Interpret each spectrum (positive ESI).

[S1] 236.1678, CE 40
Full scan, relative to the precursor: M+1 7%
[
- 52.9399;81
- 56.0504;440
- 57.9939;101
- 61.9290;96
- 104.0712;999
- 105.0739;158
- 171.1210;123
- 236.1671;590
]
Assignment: No confident match or formula. Retention time: 168 s.

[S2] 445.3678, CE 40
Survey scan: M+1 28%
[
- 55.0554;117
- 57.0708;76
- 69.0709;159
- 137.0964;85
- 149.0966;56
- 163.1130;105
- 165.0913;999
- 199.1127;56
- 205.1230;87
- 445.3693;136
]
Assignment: The ion is C29H49O3+. Likely class: Prenol lipids. Retention time: 172 s.
Peak assignments: m/z 445.3693 precursor; m/z 205.1230 C13H17O2+; m/z 199.1127 C14H15O+; m/z 165.0913 C10H13O2+; m/z 163.1130 C11H15O+; m/z 149.0966 C10H13O+; m/z 137.0964 C9H13O+; m/z 69.0709 C5H9+; m/z 57.0708 C4H9+; m/z 55.0554 C4H7+

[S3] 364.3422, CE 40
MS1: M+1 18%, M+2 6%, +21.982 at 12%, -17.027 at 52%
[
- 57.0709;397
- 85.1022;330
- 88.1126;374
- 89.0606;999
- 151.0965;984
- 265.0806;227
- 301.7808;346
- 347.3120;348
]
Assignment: The ion is C20H46NO4+. Likely class: Organooxygen compounds. Retention time: 173 s.
Peak assignments: m/z 151.0965 C6H15O4+; m/z 85.1022 C6H13+; m/z 57.0709 C4H9+

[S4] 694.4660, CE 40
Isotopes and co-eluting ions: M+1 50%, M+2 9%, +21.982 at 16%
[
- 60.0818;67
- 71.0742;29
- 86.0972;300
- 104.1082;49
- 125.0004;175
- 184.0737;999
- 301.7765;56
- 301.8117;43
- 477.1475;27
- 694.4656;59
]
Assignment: Lipid PC 27:1;O2 (C35H69NO10P, [M]+); chains and positions are not fixed. Retention time: 174 s.
Peak assignments: m/z 694.4656 precursor; m/z 184.0737 C5H15NO4P+; m/z 125.0004 C2H6O4P+; m/z 104.1082 C5H14NO+; m/z 86.0972 C5H12N+; m/z 60.0818 C3H10N+

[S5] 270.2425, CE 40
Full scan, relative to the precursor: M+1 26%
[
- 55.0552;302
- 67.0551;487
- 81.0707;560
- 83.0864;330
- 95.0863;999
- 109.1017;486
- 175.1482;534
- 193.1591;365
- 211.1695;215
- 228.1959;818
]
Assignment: The ion is C16H32NO2+. Retention time: 178 s.
Peak assignments: m/z 193.1591 C13H21O+; m/z 109.1017 C8H13+; m/z 95.0863 C7H11+; m/z 83.0864 C6H11+; m/z 81.0707 C6H9+; m/z 67.0551 C5H7+; m/z 55.0552 C4H7+

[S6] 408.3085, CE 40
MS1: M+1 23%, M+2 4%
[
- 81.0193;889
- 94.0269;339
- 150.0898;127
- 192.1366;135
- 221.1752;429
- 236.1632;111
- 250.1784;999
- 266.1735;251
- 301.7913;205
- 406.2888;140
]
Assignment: The ion is C22H43NNaO4+. Another ion of the same compound would help confirm this. Retention time: 180 s.
Peak assignments: m/z 266.1735 C13H25NNaO3+; m/z 250.1784 C13H25NNaO2+; m/z 236.1632 C12H23NNaO2+; m/z 221.1752 C11H25O4+; m/z 192.1366 C10H19NNaO+; m/z 150.0898 C7H13NNaO+; m/z 94.0269 C3H5NNaO+; m/z 81.0193 CH5O4+

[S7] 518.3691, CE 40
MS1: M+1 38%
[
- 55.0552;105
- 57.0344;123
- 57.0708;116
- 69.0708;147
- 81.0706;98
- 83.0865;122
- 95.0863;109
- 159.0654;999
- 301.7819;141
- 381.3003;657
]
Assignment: Ion C27H52NO8+, likely [M+NH4]+ of C27H48O8; structure open. Retention time: 182 s.
Peak assignments: m/z 159.0654 C7H11O4+; m/z 95.0863 C7H11+; m/z 83.0865 C6H11+; m/z 81.0706 C6H9+; m/z 69.0708 C5H9+; m/z 57.0708 C4H9+; m/z 57.0344 C3H5O+; m/z 55.0552 C4H7+
Candidates for C27H48O8 [M+NH4]+, with the chance of each: 2,3-diacetyloxypropyl 12-acetyloxyoctadecanoate, CCCCCCC(CCCCCCCCCCC(=O)OCC(COC(C)=O)OC(C)=O)OC(C)=O (45%); 1,3-diacetyloxypropan-2-yl 12-acetyloxyoctadecanoate, CCCCCCC(CCCCCCCCCCC(=O)OC(COC(C)=O)COC(C)=O)OC(C)=O (7%); CCCCCCCC(CCCCCCCCCC(=O)OCC(COC(C)=O)OC(C)=O)OC(C)=O (6%); 2,3-diacetyloxypropyl 9-acetyloxyoctadecanoate, CCCCCCCCCC(CCCCCCCC(=O)OCC(COC(C)=O)OC(C)=O)OC(C)=O (4%); 1,3-diacetyloxypropan-2-yl 10-acetyloxyoctadecanoate, CCCCCCCCC(CCCCCCCCC(=O)OC(COC(C)=O)COC(C)=O)OC(C)=O (3%); something else (35%)

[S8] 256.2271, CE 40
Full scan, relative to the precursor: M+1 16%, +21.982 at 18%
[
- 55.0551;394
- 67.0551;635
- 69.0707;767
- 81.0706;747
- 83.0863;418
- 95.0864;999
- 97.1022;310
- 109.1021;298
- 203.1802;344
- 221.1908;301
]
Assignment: The ion is C15H30NO2+. Retention time: 182 s.
Peak assignments: m/z 221.1908 C15H25O+; m/z 203.1802 C15H23+; m/z 109.1021 C8H13+; m/z 97.1022 C7H13+; m/z 95.0864 C7H11+; m/z 83.0863 C6H11+; m/z 81.0706 C6H9+; m/z 69.0707 C5H9+; m/z 67.0551 C5H7+; m/z 55.0551 C4H7+

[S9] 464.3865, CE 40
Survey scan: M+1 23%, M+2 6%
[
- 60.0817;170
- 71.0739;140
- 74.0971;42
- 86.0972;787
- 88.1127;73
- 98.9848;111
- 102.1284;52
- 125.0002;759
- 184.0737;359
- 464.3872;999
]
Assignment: The ion is C25H55NO4P+. Retention time: 184 s.
Peak assignments: m/z 464.3872 precursor; m/z 184.0737 C5H15NO4P+; m/z 125.0002 C2H6O4P+; m/z 102.1284 C6H16N+; m/z 98.9848 H4O4P+; m/z 88.1127 C5H14N+; m/z 86.0972 C5H12N+; m/z 74.0971 C4H12N+; m/z 60.0817 C3H10N+

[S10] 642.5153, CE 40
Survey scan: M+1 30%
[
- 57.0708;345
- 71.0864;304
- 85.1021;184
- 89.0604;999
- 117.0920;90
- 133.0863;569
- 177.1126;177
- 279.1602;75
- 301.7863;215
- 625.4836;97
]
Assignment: Ion C33H72NO10+, likely [M+NH4]+ of C33H68O10; structure open. Likely class: Organooxygen compounds. Retention time: 186 s.
Peak assignments: m/z 279.1602 C16H23O4+; m/z 177.1126 C8H17O4+; m/z 133.0863 C6H13O3+; m/z 117.0920 C6H13O2+; m/z 89.0604 C4H9O2+; m/z 85.1021 C6H13+; m/z 71.0864 C5H11+; m/z 57.0708 C4H9+
Candidates for C33H68O10 [M+NH4]+, with the chance of each: CCCCCCCCCCCCCCCOCCOCCOCCOCCOCCOCCOCCOCCOCCO (30%); something else (70%)

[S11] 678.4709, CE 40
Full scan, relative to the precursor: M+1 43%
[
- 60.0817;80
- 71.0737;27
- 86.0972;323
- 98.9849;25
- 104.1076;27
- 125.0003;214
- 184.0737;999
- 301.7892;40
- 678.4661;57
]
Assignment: The ion is C35H69NO9P+. Likely class: Glycerophospholipids. Retention time: 188 s.
Peak assignments: m/z 184.0737 C5H15NO4P+; m/z 125.0003 C2H6O4P+; m/z 86.0972 C5H12N+; m/z 60.0817 C3H10N+

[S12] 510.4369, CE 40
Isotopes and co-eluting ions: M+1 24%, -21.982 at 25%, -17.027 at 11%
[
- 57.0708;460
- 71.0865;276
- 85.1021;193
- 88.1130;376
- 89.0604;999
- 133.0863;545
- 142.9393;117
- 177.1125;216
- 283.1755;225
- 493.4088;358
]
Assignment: The ion is C27H60NO7+. Likely class: Organooxygen compounds. Retention time: 188 s.
Peak assignments: m/z 85.1021 C6H13+; m/z 71.0865 C5H11+; m/z 57.0708 C4H9+

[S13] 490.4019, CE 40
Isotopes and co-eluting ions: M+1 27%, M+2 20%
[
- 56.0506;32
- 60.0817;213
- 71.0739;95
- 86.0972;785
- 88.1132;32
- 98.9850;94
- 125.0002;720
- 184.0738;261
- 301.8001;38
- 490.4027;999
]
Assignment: The ion is C27H57NO4P+. Likely class: Organonitrogen compounds. Retention time: 189 s.
Peak assignments: m/z 490.4027 precursor; m/z 184.0738 C5H15NO4P+; m/z 125.0002 C2H6O4P+; m/z 98.9850 H4O4P+; m/z 88.1132 C5H14N+; m/z 86.0972 C5H12N+; m/z 60.0817 C3H10N+; m/z 56.0506 C3H6N+
Candidates for C27H56NO4P [M+H]+, with the chance of each: [(Z)-docos-13-enyl] 2-(trimethylazaniumyl)ethyl phosphate, CCCCCCCCC=CCCCCCCCCCCCCOP(=O)([O-])OCC[N+](C)(C)C (16%); something else (84%)

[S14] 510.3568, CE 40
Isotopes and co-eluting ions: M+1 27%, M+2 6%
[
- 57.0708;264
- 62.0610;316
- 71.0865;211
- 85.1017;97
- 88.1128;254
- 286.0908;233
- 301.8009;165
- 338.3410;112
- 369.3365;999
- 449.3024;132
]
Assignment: Lipid: LPE 20:0 (C25H52NO7P, [M+H]+). Retention time: 191 s.
Peak assignments: m/z 88.1128 C5H14N+; m/z 85.1017 C6H13+; m/z 71.0865 C5H11+; m/z 62.0610 C2H8NO+; m/z 57.0708 C4H9+

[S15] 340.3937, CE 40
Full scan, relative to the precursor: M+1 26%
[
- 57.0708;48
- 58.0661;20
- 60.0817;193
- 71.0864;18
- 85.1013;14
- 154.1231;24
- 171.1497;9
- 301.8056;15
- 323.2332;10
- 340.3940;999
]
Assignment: The ion is C23H50N+. Retention time: 192 s.
Peak assignments: m/z 340.3940 precursor; m/z 85.1013 C6H13+; m/z 71.0864 C5H11+; m/z 60.0817 C3H10N+; m/z 58.0661 C3H8N+; m/z 57.0708 C4H9+
Candidates for C23H50N [M]+, with the chance of each: Eicosyltrimethylammonium, CCCCCCCCCCCCCCCCCCCC[N+](C)(C)C (30%); CC(C)CCCC(C)CCCC(C)CCCC(C)CC[N+](C)(C)C (4%); something else (66%)

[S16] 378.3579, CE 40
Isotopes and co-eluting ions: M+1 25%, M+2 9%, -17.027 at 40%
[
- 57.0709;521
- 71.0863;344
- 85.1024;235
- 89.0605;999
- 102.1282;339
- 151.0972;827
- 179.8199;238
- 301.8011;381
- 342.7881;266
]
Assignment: The ion is C21H48NO4+. Likely class: Organooxygen compounds. Retention time: 193 s.
Peak assignments: m/z 151.0972 C6H15O4+; m/z 85.1024 C6H13+; m/z 71.0863 C5H11+; m/z 57.0709 C4H9+

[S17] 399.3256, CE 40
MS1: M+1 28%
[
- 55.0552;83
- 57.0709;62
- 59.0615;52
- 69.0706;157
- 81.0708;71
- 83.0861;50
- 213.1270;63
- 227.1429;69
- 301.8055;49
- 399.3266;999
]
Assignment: The ion is C27H43O2+. Retention time: 195 s.
Peak assignments: m/z 399.3266 precursor; m/z 83.0861 C6H11+; m/z 81.0708 C6H9+; m/z 69.0706 C5H9+; m/z 57.0709 C4H9+; m/z 55.0552 C4H7+
Candidates for C27H42O2 [M+H]+, with the chance of each: CC(C)CCCC(C)C1CC=C2C3=C(CCC21C)C1(C)CCC(O)CC1CC3=O (13%); Cholest-4-ene-3,6-dione, (8x,9x,14x)-, CC(C)CCCC(C)C1CCC2C3CC(=O)C4=CC(=O)CCC4(C)C3CCC12C (4%); something else (83%)

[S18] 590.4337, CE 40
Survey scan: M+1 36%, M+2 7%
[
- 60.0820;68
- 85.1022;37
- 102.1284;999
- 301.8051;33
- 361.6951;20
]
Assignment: Unassigned. Retention time: 200 s.

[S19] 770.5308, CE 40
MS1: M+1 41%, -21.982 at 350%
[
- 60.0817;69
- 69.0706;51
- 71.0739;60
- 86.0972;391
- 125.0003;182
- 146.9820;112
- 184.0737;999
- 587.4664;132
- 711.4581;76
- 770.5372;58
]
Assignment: The ion is C40H78NNaO9P+. Likely class: Glycerophospholipids. Another ion of the same compound would help confirm this. Retention time: 201 s.
Peak assignments: m/z 770.5372 precursor; m/z 146.9820 C2H5NaO4P+; m/z 86.0972 C5H12N+; m/z 69.0706 C5H9+; m/z 60.0817 C3H10N+

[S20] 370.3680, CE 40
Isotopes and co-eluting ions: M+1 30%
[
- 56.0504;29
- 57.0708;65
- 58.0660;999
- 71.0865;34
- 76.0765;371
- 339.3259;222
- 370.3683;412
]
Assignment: Ion C23H48NO2+, likely [M+H]+ of C23H47NO2; structure open. Likely class: Fatty Acyls. Retention time: 202 s.
Peak assignments: m/z 370.3683 precursor; m/z 76.0765 C3H10NO+; m/z 58.0660 C3H8N+; m/z 57.0708 C4H9+
Candidates for C23H47NO2 [M+H]+, with the chance of each: CCCCCCCCCCCCCCCCCCCC(=O)N(C)CCO (in silico) (6%); N-(2-hydroxypropyl)icosanamide, CCCCCCCCCCCCCCCCCCCC(=O)NCC(C)O (4%); N-(2-hydroxyethyl)-N,3,7,11,15-pentamethylhexadecanamide, CC(C)CCCC(C)CCCC(C)CCCC(C)CC(=O)N(C)CCO (3%); something else (87%)

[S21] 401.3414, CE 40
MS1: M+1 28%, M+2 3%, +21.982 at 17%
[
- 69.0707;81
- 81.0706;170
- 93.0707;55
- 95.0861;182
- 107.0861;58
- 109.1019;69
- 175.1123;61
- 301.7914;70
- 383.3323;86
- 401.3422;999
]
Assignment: The ion is C27H45O2+. Retention time: 207 s.
Peak assignments: m/z 401.3422 precursor; m/z 383.3323 C27H43O+; m/z 175.1123 C12H15O+; m/z 109.1019 C8H13+; m/z 107.0861 C8H11+; m/z 95.0861 C7H11+; m/z 93.0707 C7H9+; m/z 81.0706 C6H9+; m/z 69.0707 C5H9+

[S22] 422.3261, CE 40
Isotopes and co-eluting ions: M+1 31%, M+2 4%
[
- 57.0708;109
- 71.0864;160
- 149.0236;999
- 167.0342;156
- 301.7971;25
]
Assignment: Ion C25H44NO4+, likely [M+NH4]+ of C25H40O4; structure open. Likely class: Benzene and substituted derivatives. Retention time: 211 s.
Peak assignments: m/z 167.0342 C8H7O4+; m/z 149.0236 C8H5O3+; m/z 71.0864 C5H11+; m/z 57.0708 C4H9+

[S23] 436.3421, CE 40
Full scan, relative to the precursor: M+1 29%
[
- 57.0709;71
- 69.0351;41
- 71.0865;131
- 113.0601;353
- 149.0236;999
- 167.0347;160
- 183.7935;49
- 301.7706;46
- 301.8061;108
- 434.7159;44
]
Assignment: The ion is C26H46NO4+. Likely class: Benzene and substituted derivatives. Retention time: 213 s.
Peak assignments: m/z 167.0347 C8H7O4+; m/z 149.0236 C8H5O3+; m/z 113.0601 C6H9O2+; m/z 71.0865 C5H11+; m/z 57.0709 C4H9+

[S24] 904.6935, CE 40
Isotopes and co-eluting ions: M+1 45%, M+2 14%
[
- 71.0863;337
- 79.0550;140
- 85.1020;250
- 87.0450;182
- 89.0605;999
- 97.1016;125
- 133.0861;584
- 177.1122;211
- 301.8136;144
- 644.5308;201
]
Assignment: Ion C46H98NO15+, likely [M+NH4]+ of C46H94O15; structure open. Retention time: 218 s.
Peak assignments: m/z 133.0861 C6H13O3+; m/z 97.1016 C7H13+; m/z 89.0605 C4H9O2+; m/z 87.0450 C4H7O2+; m/z 85.1020 C6H13+; m/z 79.0550 C6H7+; m/z 71.0863 C5H11+
Candidates for C46H94O15 [M+NH4]+, with the chance of each: CCCCCCCCCCCCCCCCCCOCCOCCOCCOCCOCCOCCOCCOCCOCCOCCOCCOCCOCCOCCO (49%); something else (51%)

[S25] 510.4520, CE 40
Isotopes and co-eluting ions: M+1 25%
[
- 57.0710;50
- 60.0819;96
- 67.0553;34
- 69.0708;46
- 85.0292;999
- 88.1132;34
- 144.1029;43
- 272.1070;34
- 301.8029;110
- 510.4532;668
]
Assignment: The ion is C31H60NO4+. Likely class: Fatty Acyls. Retention time: 218 s.
Peak assignments: m/z 510.4532 precursor; m/z 144.1029 C7H14NO2+; m/z 85.0292 C4H5O2+; m/z 69.0708 C5H9+; m/z 60.0819 C3H10N+; m/z 57.0710 C4H9+

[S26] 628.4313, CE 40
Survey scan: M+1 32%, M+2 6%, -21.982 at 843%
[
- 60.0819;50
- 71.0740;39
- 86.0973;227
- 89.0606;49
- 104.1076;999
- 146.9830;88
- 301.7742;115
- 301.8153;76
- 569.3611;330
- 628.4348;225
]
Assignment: Lipid LPC 24:1 (C32H64NO7P, [M+Na]+); chains and positions are not fixed. Retention time: 219 s.
Peak assignments: m/z 628.4348 precursor; m/z 569.3611 C29H55NaO7P+; m/z 146.9830 C2H5NaO4P+; m/z 104.1076 C5H14NO+; m/z 86.0973 C5H12N+; m/z 60.0819 C3H10N+

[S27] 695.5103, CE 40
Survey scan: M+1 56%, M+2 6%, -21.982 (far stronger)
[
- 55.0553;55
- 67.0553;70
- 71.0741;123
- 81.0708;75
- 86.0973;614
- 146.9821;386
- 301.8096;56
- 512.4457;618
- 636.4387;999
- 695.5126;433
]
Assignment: Ion C37H73N2NaO6P+, likely [M+Na]+ of C37H73N2O6P; structure open. Retention time: 228 s.
Peak assignments: m/z 695.5126 precursor; m/z 636.4387 C34H64NNaO6P+; m/z 512.4457 C32H59NNaO2+; m/z 146.9821 C2H5NaO4P+; m/z 86.0973 C5H12N+; m/z 81.0708 C6H9+; m/z 67.0553 C5H7+; m/z 55.0553 C4H7+

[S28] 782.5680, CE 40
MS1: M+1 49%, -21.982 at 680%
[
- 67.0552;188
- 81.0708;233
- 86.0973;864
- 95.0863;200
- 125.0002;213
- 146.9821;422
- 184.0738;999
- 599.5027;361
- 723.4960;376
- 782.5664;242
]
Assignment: The ion is C42H82NNaO8P+. Likely class: Glycerophospholipids. Retention time: 229 s.
Peak assignments: m/z 782.5664 precursor; m/z 723.4960 C39H73NaO8P+; m/z 146.9821 C2H5NaO4P+; m/z 95.0863 C7H11+; m/z 86.0973 C5H12N+; m/z 81.0708 C6H9+; m/z 67.0552 C5H7+

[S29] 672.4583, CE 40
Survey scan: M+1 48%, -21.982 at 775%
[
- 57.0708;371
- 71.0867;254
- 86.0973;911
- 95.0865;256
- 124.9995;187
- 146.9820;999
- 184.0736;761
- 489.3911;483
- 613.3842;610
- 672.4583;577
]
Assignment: The ion is C34H68NNaO8P+. Likely class: Glycerophospholipids. Retention time: 230 s.
Peak assignments: m/z 672.4583 precursor; m/z 146.9820 C2H5NaO4P+; m/z 95.0865 C7H11+; m/z 86.0973 C5H12N+; m/z 71.0867 C5H11+; m/z 57.0708 C4H9+

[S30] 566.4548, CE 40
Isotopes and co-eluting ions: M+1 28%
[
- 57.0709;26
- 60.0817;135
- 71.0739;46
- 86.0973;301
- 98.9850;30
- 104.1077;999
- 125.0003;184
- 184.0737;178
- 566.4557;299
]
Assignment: The ion is C30H65NO6P+. Likely class: Glycerophospholipids. Retention time: 231 s.
Peak assignments: m/z 566.4557 precursor; m/z 184.0737 C5H15NO4P+; m/z 125.0003 C2H6O4P+; m/z 104.1077 C5H14NO+; m/z 86.0973 C5H12N+; m/z 60.0817 C3H10N+

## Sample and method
Species: Homo sapiens; Rickettsia parkeri
Mass spectrometer: Thermo Q Exactive HF hybrid Orbitrap
Treatment: Rickettsia parkeri infection
Material: A549 cells
Strain: A549
Time: 4 days
Study: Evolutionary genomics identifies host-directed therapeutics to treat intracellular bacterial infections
